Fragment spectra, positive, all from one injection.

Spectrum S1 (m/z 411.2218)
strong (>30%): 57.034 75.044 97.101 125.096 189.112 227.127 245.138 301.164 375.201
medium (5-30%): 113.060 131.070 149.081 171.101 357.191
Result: Likely formula C18H34O10 ([M+H]+, ion C18H35O10+). (p = 0.97). Retention 3.4 min.
Annotated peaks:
57.034 C3H5O+
75.044 C3H7O2+
97.101 C7H13+
113.060 C6H9O2+
125.096 C8H13O+
131.070 C6H11O3+
149.081 C6H13O4+
171.101 C9H15O3+
189.112 C9H17O4+
245.138 C12H21O5+
301.164 C15H25O6+
357.191 C18H29O7+
375.201 C18H31O8+

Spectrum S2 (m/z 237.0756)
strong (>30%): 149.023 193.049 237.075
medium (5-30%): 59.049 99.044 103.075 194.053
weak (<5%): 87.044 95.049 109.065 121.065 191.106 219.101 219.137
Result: Likely formula C12H12O5 ([M+H]+, ion C12H13O5+). (p = 0.83). Retention 2.8 min.
Annotated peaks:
59.049 C3H7O+
99.044 C5H7O2+
109.065 C7H9O+
149.023 C8H5O3+
193.049 C10H9O4+
237.075 C12H13O5+ (precursor)

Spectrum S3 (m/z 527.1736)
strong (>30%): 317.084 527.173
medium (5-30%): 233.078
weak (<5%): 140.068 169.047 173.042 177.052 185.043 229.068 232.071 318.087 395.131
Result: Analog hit: 3-[4-(beta-D-Glucopyranosyloxy)-3,5-dimethoxyphenyl]-2-propen-1-yl beta-D-glucopyranoside | COc1cc(C=CCOC2OC(CO)C(O)C(O)C2O)cc(OC)c1OC1OC(CO)C(O)C(O)C1O | [M+Na]+ | delta -30.0106 | -CH2O. Likely C22H32O13, observed as [M+Na]+. The link is tentative. Retention 2.9 min.
Annotated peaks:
169.047 C6H10NaO4+
173.042 C5H10NaO5+
185.043 C6H10NaO5+
229.068 C8H14NaO6+
233.078 C11H14NaO4+
317.084 C11H18NaO9+
395.131 C17H24NaO9+
527.173 C22H32NaO13+ (precursor)

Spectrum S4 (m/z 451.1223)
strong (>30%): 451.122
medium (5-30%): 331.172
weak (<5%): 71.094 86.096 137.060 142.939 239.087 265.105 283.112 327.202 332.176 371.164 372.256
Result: Not annotated. Retention 1.7 min.

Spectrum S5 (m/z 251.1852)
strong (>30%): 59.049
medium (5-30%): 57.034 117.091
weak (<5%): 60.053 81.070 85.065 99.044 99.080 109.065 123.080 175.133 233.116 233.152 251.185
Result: Likely formula C12H26O5 ([M+H]+, ion C12H27O5+). Class: Organooxygen compounds. (p = 0.99). Retention 3.1 min.
Candidates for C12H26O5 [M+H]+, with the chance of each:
Tetrapropylene glycol, CC(O)COC(C)COC(C)COC(C)CO, p=0.48
CC(O)COCC(C)OC(C)COCC(C)O, p=0.05
1-[2-[2-(2-hydroxypropoxy)propoxy]propoxy]propan-2-ol, CC(O)COCC(C)OCC(C)OCC(C)O, p=0.04
CC(O)COC(C)COCC(C)OCC(C)O, p=0.04
not listed, p=0.39
Annotated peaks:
57.034 C3H5O+
59.049 C3H7O+
117.091 C6H13O2+
251.185 C12H27O5+ (precursor)

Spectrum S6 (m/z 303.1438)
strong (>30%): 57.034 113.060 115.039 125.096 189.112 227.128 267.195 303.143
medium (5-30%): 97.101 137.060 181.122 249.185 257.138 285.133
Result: Ion formula C14H23O7+; adduct and structure open. (p = 0.96). Retention 3.6 min.
Annotated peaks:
57.034 C3H5O+
97.101 C7H13+
113.060 C6H9O2+
115.039 C5H7O3+
125.096 C8H13O+
137.060 C8H9O2+
181.122 C11H17O2+
189.112 C9H17O4+
227.128 C12H19O4+
257.138 C13H21O5+
285.133 C14H21O6+
303.143 C14H23O7+ (precursor)

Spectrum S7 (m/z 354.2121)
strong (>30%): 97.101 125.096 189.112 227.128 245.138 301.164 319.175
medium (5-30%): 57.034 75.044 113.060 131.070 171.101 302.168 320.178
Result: Likely formula C15H28O8 ([M+NH4]+, ion C15H32NO8+). Class: Glycerolipids. (p = 1.00). Retention 3.4 min.
Candidates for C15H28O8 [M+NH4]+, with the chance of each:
bis(2,3-dihydroxypropyl) nonanedioate, O=C(CCCCCCCC(=O)OCC(O)CO)OCC(O)CO, p=0.10
O=C(O)CCCCCCCC(=O)OCC(O)COCC(O)CO (in silico), p=0.05
not listed, p=0.85
Annotated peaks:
57.034 C3H5O+
75.044 C3H7O2+
97.101 C7H13+
113.060 C6H9O2+
125.096 C8H13O+
131.070 C6H11O3+
171.101 C9H15O3+
189.112 C9H17O4+
227.128 C12H19O4+
245.138 C12H21O5+
301.164 C15H25O6+
319.175 C15H27O7+

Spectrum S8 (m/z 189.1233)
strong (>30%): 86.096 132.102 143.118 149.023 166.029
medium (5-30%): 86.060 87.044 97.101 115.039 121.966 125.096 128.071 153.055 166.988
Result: Likely formula C8H16N2O3 ([M+H]+, ion C8H17N2O3+). Class: Carboxylic acids and derivatives. (p = 0.96). Retention 0.6 min.
Candidates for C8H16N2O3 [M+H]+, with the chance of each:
Gly-Ile, CCC(C)C(NC(=O)CN)C(=O)O, p=0.22
Gly-Leu, CC(C)CC(NC(=O)CN)C(=O)O, p=0.12
not listed, p=0.66
Annotated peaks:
86.060 C4H8NO+
86.096 C5H12N+
87.044 C4H7O2+
97.101 C7H13+
115.039 C5H7O3+
128.071 C6H10NO2+
132.102 C6H14NO2+
143.118 C7H15N2O+

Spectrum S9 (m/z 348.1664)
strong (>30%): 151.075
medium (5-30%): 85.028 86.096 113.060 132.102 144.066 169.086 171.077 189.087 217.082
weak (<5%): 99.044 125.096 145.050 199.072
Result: Likely formula C15H22O8 ([M+NH4]+, ion C15H26NO8+). Class: Organooxygen compounds. (p = 0.93). Retention 0.8 min.
Annotated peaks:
85.028 C4H5O2+
113.060 C6H9O2+
151.075 C9H11O2+
169.086 C9H13O3+

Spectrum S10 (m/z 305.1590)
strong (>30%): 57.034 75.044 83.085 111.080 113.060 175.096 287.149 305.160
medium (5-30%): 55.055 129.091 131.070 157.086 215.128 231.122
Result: Best ion formula, uncertain: C14H25O7+. (p = 0.70). Retention 3.0 min.
Annotated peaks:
55.055 C4H7+
57.034 C3H5O+
75.044 C3H7O2+
83.085 C6H11+
111.080 C7H11O+
113.060 C6H9O2+
129.091 C7H13O2+
131.070 C6H11O3+
157.086 C8H13O3+
175.096 C8H15O4+
215.128 C11H19O4+
231.122 C11H19O5+
287.149 C14H23O6+
305.160 C14H25O7+ (precursor)

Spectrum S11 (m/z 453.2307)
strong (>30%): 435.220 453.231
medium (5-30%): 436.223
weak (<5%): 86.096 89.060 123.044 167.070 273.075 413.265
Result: Unassigned. Retention 2.7 min.

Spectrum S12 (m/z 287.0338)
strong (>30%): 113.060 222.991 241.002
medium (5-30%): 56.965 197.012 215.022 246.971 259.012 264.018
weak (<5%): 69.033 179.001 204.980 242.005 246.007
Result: No confident match or formula. Retention 1.4 min.

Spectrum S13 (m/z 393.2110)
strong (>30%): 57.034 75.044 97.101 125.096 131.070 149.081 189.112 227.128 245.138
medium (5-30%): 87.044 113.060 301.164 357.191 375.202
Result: Ion formula C18H33O9+; adduct and structure open. (p = 0.96). Retention 3.4 min.
Annotated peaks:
57.034 C3H5O+
75.044 C3H7O2+
87.044 C4H7O2+
97.101 C7H13+
113.060 C6H9O2+
125.096 C8H13O+
131.070 C6H11O3+
149.081 C6H13O4+
189.112 C9H17O4+
227.128 C12H19O4+
245.138 C12H21O5+
301.164 C15H25O6+
357.191 C18H29O7+
375.202 C18H31O8+

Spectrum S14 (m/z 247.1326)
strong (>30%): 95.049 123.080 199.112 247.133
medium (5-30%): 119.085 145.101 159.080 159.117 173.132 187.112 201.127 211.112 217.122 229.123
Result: Level 3: related to the [M+H-2H2O]+ ion of Dihydroartemisinin, CC1CCC2C(C)C(O)OC3OC4(C)CCC1C32OO4, with -H2 (-2.0157 Da). That gives C15H19O3+. The link is tentative. Retention 2.8 min.
Annotated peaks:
95.049 C6H7O+
119.085 C9H11+
123.080 C8H11O+
145.101 C11H13+
159.080 C11H11O+
159.117 C12H15+
173.132 C13H17+
187.112 C13H15O+
201.127 C14H17O+
211.112 C15H15O+
229.123 C15H17O2+
247.133 C15H19O3+ (precursor)

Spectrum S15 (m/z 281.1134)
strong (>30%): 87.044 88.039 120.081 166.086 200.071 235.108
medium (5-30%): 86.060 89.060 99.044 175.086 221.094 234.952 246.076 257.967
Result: [M+H]+ of C13H16N2O5. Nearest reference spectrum Asp-Phe, c1ccccc1CC(N=C(O)C(N)CC(=O)O)C(=O)O; the fit is partial, so an isomer is as likely. Belongs to Organic acids and derivatives > Carboxylic acids and derivatives. Retention 1.0 min.
Annotated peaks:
88.039 C3H6NO2+
120.081 C8H10N+
166.086 C9H12NO2+
175.086 C10H11N2O+
200.071 C12H10NO2+
235.108 C12H15N2O3+
246.076 C13H12NO4+

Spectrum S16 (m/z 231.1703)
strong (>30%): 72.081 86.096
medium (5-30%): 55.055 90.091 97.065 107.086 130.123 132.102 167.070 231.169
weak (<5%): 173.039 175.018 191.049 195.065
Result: [M+H]+ of C11H22N2O3. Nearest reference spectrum ValylIsoleucine, CCC(C)C(NC(=O)C(N)C(C)C)C(=O)O; the fit is partial, so an isomer is as likely. Class: Organic acids and derivatives / Carboxylic acids and derivatives. Retention 0.9 min.
Annotated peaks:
55.055 C4H7+
72.081 C4H10N+
86.096 C5H12N+
132.102 C6H14NO2+
231.169 C11H23N2O3+ (precursor)

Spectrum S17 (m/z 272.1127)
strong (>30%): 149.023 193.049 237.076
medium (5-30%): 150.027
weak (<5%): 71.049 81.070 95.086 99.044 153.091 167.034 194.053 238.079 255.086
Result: Ion formula C12H18NO6+; adduct and structure open. Class: Benzene and substituted derivatives. (p = 1.00). Retention 2.7 min.
Annotated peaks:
149.023 C8H5O3+
193.049 C10H9O4+
237.076 C12H13O5+

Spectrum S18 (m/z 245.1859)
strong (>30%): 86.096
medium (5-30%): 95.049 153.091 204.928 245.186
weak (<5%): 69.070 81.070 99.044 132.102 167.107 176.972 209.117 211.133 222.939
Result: Likely formula C12H24N2O3 ([M+H]+, ion C12H25N2O3+). Class: Carboxylic acids and derivatives. (p = 0.94). Retention 2.0 min.
Candidates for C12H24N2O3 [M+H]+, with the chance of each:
Isoleucylisoleucine, CCC(C)C(N)C(=O)NC(C(=O)O)C(C)CC, p=0.06
Leucylleucine, CC(C)CC(N)C(=O)NC(CC(C)C)C(=O)O, p=0.05
H-Leu-Ile-OH, CCC(C)C(NC(=O)C(N)CC(C)C)C(=O)O, p=0.05
H-Ile-Leu-OH, CCC(C)C(N)C(=O)NC(CC(C)C)C(=O)O, p=0.04
not listed, p=0.80
Annotated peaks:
69.070 C5H9+
81.070 C6H9+
86.096 C5H12N+
95.049 C6H7O+
99.044 C5H7O2+
153.091 C9H13O2+
245.186 C12H25N2O3+ (precursor)

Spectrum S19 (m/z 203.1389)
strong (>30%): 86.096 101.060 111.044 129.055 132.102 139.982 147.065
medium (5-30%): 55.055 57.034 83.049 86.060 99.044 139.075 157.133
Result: Likely formula C9H18N2O3 ([M+H]+, ion C9H19N2O3+). Class: Carboxylic acids and derivatives. (p = 0.91). Retention 0.6 min.
Annotated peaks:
55.055 C4H7+
57.034 C3H5O+
83.049 C5H7O+
86.060 C4H8NO+
86.096 C5H12N+
99.044 C5H7O2+
101.060 C5H9O2+
111.044 C6H7O2+
129.055 C6H9O3+
132.102 C6H14NO2+
139.075 C8H11O2+
157.133 C8H17N2O+

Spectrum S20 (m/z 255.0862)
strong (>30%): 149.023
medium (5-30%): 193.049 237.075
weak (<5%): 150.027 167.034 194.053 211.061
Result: Likely formula C12H14O6 ([M+H]+, ion C12H15O6+). Class: Benzene and substituted derivatives. (p = 0.99). Retention 2.6 min.
Candidates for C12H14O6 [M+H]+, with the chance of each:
Bis(2-Hydroxyethyl) terephthalate, O=C(OCCO)c1ccc(C(=O)OCCO)cc1, p=0.36
not listed, p=0.64
Annotated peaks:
149.023 C8H5O3+
193.049 C10H9O4+
237.075 C12H13O5+

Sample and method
Source given for the study: built environment
Instrument: Q Exactive
Study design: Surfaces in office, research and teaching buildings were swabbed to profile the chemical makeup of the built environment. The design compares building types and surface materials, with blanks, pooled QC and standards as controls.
Setting: research building
Surface location: stair_handrail
Material: wood surface swab
Method: C18 positive ESI Q Exactive Plus
Extract: 50% ethanol
Project: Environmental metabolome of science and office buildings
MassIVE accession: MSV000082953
